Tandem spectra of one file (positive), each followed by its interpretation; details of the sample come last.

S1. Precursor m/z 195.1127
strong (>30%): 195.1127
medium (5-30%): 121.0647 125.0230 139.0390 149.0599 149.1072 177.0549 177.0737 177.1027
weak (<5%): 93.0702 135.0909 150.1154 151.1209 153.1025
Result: Composition C10H15N2O2+; not identified further. (p = 1.00). RT = 130 s.
Assigned peaks: 93.0702: C7H9+ | 121.0647: C8H9O+ loss of C2H6N2O | 149.0599: C9H9O2+ loss of CH6N2 | 149.1072: C9H13N2+ loss of CH2O2 | 150.1154: C9H14N2+• | 153.1025: C8H13N2O+ loss of C2H2O | 177.1027: C10H13N2O+ loss of H2O | 195.1127: C10H15N2O2+ precursor

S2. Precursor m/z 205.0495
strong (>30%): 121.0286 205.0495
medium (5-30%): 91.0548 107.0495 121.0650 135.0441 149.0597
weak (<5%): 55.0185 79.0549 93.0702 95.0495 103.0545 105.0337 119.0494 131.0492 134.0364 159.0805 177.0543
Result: Composition C11H9O4+; not identified further. (p = 1.00). RT = 131 s.
Assigned peaks: 55.0185: C3H3O+ | 91.0548: C7H7+ | 103.0545: C8H7+ | 105.0337: C7H5O+ | 107.0495: C7H7O+ loss of C4H2O3 | 119.0494: C8H7O+ loss of C3H2O3 | 121.0286: C7H5O2+ loss of C4H4O2 | 121.0650: C8H9O+ loss of C3O3 | 131.0492: C9H7O+ loss of C2H2O3 | 135.0441: C8H7O2+ loss of C3H2O2 | 149.0597: C9H9O2+ loss of C2O2 | 177.0543: C10H9O3+ loss of CO | 205.0495: C11H9O4+ precursor

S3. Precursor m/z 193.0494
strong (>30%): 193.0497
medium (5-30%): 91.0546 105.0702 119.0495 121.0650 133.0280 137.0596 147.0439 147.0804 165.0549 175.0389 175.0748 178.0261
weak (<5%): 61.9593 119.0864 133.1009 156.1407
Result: C10H9O4+; most likely C10H8O4 as [M+H]+. No structure assigned. (p = 0.96). RT = 131 s.
Assigned peaks: 91.0546: C7H7+ | 105.0702: C8H9+ loss of C2O4 | 119.0495: C8H7O+ loss of C2H2O3 | 121.0650: C8H9O+ loss of C2O3 | 133.0280: C8H5O2+ loss of C2H4O2 | 137.0596: C8H9O2+ loss of C2O2 | 147.0439: C9H7O2+ loss of CH2O2 | 165.0549: C9H9O3+ loss of CO | 175.0389: C10H7O3+ loss of H2O | 178.0261: C9H6O4+• | 193.0497: C10H9O4+ precursor
Possible structures for C10H8O4 [M+H]+ (probability): COc1ccc2ccc(=O)oc2c1O: 8% | 8-hydroxy-3-methoxychromen-2-one, COc1cc2cccc(O)c2oc1=O: 5% | Isoscopoletin, COc1cc2oc(=O)ccc2cc1O: 4% | not listed: 83%

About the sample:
Organisms in the study include: Botrytis cinerea, Bacillus subtilis
Instrument: Q Exactive HF
Method: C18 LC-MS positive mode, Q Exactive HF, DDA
Title: Botrytis-Bacillus - Interaction
MassIVE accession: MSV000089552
